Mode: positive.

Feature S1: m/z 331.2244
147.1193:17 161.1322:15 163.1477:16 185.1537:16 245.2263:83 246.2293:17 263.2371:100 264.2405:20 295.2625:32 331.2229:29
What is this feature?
Ion formula C19H32NaO3+; adduct and structure open. Another ion of the same compound would help confirm this. Observed at 8.9 min.

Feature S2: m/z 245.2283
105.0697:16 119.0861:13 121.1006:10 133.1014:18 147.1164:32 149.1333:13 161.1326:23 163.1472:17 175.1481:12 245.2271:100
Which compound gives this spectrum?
Fragments: 163.1472 C12H19+, 161.1326 C12H17+, 147.1164 C11H15+, 133.1014 C10H13+. Ion formula C18H29+; adduct and structure open. Observed at 8.9 min.
Chance of each structure for C18H30O [M+H-H2O]+: octadeca-7,9,12,15-tetraen-6-ol, CCC=CCC=CCC=CC=CC(O)CCCCC (11%) | octadeca-6,10,12,15-tetraen-9-ol, CCC=CCC=CC=CC(O)CC=CCCCCC (6%) | octadeca-4,6,9,12-tetraen-3-ol, CCCCCC=CCC=CCC=CC=CC(O)CC (4%) | not listed (79%)

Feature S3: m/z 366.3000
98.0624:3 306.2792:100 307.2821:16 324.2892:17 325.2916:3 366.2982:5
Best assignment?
C22H40NO3+; most likely C22H39NO3 as [M+H]+. No structure assigned. Likely class: Fatty Acyls. Observed at 9.1 min.
Chance of each structure for C22H39NO3 [M+H]+: CCCCCC=CCC=CCCCCCCCC(=O)NCCOC(C)=O (in silico) (16%) | not listed (84%)

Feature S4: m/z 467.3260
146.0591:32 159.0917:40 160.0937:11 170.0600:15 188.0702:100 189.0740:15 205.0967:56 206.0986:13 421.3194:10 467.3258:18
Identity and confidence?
FA 18:2 amide of tryptophan, C29H42N2O3, [M+H]+ (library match). Observed at 9.1 min.

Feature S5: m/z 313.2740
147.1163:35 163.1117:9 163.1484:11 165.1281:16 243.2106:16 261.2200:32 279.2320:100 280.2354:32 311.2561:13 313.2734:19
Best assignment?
Fragment formulas: 279.2320 C18H31O2+, 261.2200 C18H29O+, 147.1163 C11H15+. Ion formula C19H37O3+; adduct and structure open. Observed at 9.2 min.

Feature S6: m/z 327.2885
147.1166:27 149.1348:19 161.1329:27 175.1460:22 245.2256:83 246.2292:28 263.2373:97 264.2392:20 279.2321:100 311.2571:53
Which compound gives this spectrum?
Main product ions: 311.2571 C19H35O3+, 279.2321 C18H31O2+, 263.2373 C18H31O+, 245.2256 C18H29+. Ion formula C20H39O3+; adduct and structure open. Observed at 9.4 min.

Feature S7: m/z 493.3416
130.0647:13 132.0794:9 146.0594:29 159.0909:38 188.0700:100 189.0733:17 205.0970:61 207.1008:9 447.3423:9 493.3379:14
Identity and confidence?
C31H45N2O3+; most likely C31H44N2O3 as [M+H]+. No structure assigned. Likely class: Carboxylic acids and derivatives. Observed at 9.4 min.

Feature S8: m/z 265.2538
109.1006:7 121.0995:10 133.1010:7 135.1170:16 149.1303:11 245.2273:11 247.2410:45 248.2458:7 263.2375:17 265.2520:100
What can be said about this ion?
Fragments: 247.2410 C18H31+, 135.1170 C10H15+, 133.1010 C10H13+, 109.1006 C8H13+. Ion formula C18H33O+; adduct and structure open. Observed at 9.5 min.

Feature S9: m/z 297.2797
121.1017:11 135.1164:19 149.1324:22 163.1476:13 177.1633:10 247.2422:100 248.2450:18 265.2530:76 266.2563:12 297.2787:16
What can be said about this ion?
Assigned ions: 265.2530 C18H33O+, 247.2422 C18H31+, 149.1324 C11H17+, 135.1164 C10H15+. Ion formula C19H37O2+; adduct and structure open. Observed at 9.5 min.

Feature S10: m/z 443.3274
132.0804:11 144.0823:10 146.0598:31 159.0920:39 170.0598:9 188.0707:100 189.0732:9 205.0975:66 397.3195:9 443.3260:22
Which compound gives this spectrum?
Fragments: 397.3195 C26H41N2O+, 205.0975 C11H13N2O2+, 188.0707 C11H10NO2+, 159.0920 C10H11N2+, 146.0598 C9H8NO+, 132.0804 C9H10N+. C27H42N2O3, seen as [M+H]+. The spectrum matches C16:0 N-Acyl Tryptophan, C(CCCCC)CCCCCCCCCC(=O)NC(Cc1c[nH]c2ccccc12)C(=O)O (MSI level 2). Branching and double-bond position are not determined by this spectrum. Observed at 9.5 min.

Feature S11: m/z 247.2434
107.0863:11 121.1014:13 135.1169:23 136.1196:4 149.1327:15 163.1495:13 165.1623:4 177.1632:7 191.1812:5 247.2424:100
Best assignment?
Fragments: 149.1327 C11H17+, 135.1169 C10H15+. Ion formula C18H31+; adduct and structure open. Observed at 9.6 min.

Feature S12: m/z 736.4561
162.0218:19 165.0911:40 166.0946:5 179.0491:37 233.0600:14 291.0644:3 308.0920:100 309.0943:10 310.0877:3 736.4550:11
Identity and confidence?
Main product ions: 165.0911 C10H13O2+, 162.0218 C5H8NO3S+. Ion formula C39H66N3O8S+; adduct and structure open. Observed at 9.6 min.

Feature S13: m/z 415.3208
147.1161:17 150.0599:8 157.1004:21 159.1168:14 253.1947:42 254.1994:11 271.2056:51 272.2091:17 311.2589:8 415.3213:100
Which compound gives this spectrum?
Assigned ions: 271.2056 C19H27O+, 253.1947 C19H25+, 157.1004 C12H13+, 147.1161 C11H15+. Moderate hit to diosgenin, CC1CCC2(OC1)OC1CC3C4CC=C5CC(O)CCC5(C)C4CCC3(C)C1C2C; C27H42O3 as [M+H]+. The formula is firmer than the structure. Observed at 9.6 min.

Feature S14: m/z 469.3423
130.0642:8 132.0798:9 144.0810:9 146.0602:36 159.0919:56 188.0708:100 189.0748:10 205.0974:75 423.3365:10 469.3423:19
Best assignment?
Assigned ions: 205.0974 C11H13N2O2+, 188.0708 C11H10NO2+. C29H45N2O3+; most likely C29H44N2O3 as [M+H]+. No structure assigned. Observed at 9.7 min.

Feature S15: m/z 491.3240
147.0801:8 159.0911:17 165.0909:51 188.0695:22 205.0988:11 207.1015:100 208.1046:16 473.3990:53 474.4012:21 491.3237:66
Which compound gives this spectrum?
C29H44N2NaO3+; most likely C29H44N2O3 as [M+Na]+. No structure assigned. Another ion of the same compound would help confirm this. Observed at 9.7 min.

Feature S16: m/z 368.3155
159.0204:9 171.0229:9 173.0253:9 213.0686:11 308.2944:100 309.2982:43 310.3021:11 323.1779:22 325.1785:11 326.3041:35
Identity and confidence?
Main product ions: 326.3041 C20H40NO2+, 308.2944 C20H38NO+. Ion formula C22H42NO3+; adduct and structure open. Observed at 9.7 min.

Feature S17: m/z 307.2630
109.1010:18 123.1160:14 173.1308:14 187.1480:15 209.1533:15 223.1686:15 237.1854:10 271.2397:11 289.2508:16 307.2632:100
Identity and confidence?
Fragments: 289.2508 C20H33O+, 223.1686 C14H23O2+, 209.1533 C13H21O2+, 109.1010 C8H13+. [M+H]+ of FA 20:3, C20H34O2. Observed at 9.8 min.

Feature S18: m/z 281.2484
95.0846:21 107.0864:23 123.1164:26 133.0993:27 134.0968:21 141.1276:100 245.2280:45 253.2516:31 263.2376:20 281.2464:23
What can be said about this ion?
Main product ions: 253.2516 C17H33O+, 141.1276 C9H17O+, 123.1164 C9H15+. Ion formula C18H33O2+; adduct and structure open. Observed at 9.8 min.

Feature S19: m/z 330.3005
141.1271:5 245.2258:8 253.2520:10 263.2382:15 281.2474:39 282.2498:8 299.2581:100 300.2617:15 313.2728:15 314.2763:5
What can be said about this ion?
C19H40NO3+; most likely C19H36O3 as [M+NH4]+. No structure assigned. Likely class: Fatty Acyls. Observed at 9.8 min.
Chance of each structure for C19H36O3 [M+NH4]+: Methyl 10-oxooctadecanoate, CCCCCCCCC(=O)CCCCCCCCC(=O)OC (26%) | Methyl 12-oxooctadecanoate, CCCCCCC(=O)CCCCCCCCCCC(=O)OC (5%) | Methyl 9-oxooctadecanoate, CCCCCCCCCC(=O)CCCCCCCC(=O)OC (3%) | not listed (66%)

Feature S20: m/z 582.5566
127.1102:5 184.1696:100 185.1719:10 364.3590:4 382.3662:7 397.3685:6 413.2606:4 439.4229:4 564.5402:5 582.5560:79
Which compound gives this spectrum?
No confident match or formula. Observed at 9.9 min.

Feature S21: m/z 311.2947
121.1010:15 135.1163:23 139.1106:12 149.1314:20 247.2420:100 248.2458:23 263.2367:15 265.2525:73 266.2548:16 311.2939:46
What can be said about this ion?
C20H39O2+; most likely C20H38O2 as [M+H]+. No structure assigned. Observed at 10.0 min.

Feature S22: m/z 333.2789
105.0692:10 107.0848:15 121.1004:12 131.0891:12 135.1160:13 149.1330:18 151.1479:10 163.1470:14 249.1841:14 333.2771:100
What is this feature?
Main product ions: 163.1470 C12H19+, 149.1330 C11H17+, 107.0848 C8H11+. Ion formula C22H37O2+; adduct and structure open. Observed at 10.1 min.

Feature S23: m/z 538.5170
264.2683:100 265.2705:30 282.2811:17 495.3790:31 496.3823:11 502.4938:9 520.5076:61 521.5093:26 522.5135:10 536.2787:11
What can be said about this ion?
Peaks explained: 520.5076 C34H66NO2+, 264.2683 C18H34N+. Lipid: Cer 18:1;O2/16:0 (C34H67NO3, [M+H]+). Observed at 10.1 min.

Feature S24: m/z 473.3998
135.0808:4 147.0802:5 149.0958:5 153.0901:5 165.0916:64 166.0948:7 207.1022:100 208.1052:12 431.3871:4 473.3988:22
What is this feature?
Main product ions: 207.1022 C12H15O3+, 165.0916 C10H13O2+, 149.0958 C10H13O+. Level 3: C31H52O3 | [M+H]+ | alpha-TOCHOPHERYL ACETATE or isomer | CC(=O)Oc1c(C)c(C)c2c(c1C)CCC(C)(CCCC(C)CCCC(C)CCCC(C)C)O2 Chain isomers are possible. Observed at 10.1 min.

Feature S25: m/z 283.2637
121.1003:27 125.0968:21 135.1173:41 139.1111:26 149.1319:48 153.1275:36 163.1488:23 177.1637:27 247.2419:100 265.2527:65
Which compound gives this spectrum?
Fragment formulas: 265.2527 C18H33O+, 247.2419 C18H31+. Ion formula C18H35O2+; adduct and structure open. Observed at 10.1 min.

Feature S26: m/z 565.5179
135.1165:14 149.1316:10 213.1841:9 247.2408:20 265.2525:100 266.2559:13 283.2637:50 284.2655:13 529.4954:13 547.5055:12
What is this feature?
Main product ions: 547.5055 C36H67O3+, 529.4954 C36H65O2+, 283.2637 C18H35O2+, 265.2525 C18H33O+, 247.2408 C18H31+, 135.1165 C10H15+. Ion formula C36H69O4+; adduct and structure open. Likely class: Fatty Acyls. Observed at 10.1 min.

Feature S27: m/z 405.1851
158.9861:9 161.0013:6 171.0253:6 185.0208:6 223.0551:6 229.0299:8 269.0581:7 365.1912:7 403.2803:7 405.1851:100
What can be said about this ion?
Unknown. Observed at 10.5 min.

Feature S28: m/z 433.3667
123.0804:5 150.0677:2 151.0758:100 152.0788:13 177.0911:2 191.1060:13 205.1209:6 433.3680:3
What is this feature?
Fragment formulas: 205.1209 C13H17O2+, 191.1060 C12H15O2+, 151.0758 C9H11O2+, 123.0804 C8H11O+. C28H49O3+; most likely C28H48O3 as [M+H]+. No structure assigned. Observed at 10.5 min.
Chance of each structure for C28H48O3 [M+H]+: 13'-Hydroxy-gamma-tocopherol, Cc1c(O)cc2c(c1C)OC(C)(CCCC(C)CCCC(C)CCCC(C)CO)CC2 (30%) | Cc1cc(O)c(C)c2c1OC(C)(CCCC(C)CCCC(C)CCCC(C)CO)CC2 (in silico) (4%) | not listed (66%)

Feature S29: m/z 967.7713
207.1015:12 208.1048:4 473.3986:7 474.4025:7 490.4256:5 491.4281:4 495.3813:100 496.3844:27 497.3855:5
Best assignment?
Peaks explained: 491.4281 C28H59O6+, 207.1015 C12H15O3+. Ion formula C62H104NaO6+; adduct and structure open. Observed at 10.6 min.

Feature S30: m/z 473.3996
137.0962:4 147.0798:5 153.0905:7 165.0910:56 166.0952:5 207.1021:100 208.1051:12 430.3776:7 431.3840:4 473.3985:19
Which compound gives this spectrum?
Fragment formulas: 207.1021 C12H15O3+, 165.0910 C10H13O2+, 153.0905 C9H13O2+. [M+H]+ of C31H52O3. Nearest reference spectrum alpha-TOCHOPHERYL ACETATE, CC(=O)Oc1c(C)c(C)c2c(c1C)CCC(C)(CCCC(C)CCCC(C)CCCC(C)C)O2; the fit is partial, so an isomer is as likely. Branching and double-bond position are not determined by this spectrum. Observed at 10.7 min.

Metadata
Species: Homo sapiens
Mass spectrometer: maXis
Study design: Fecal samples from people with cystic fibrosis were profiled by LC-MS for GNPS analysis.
Material: feces
Clinical group: cystic fibrosis
Study: CF Fecal study
Tags: cystic fibrosis, fecal
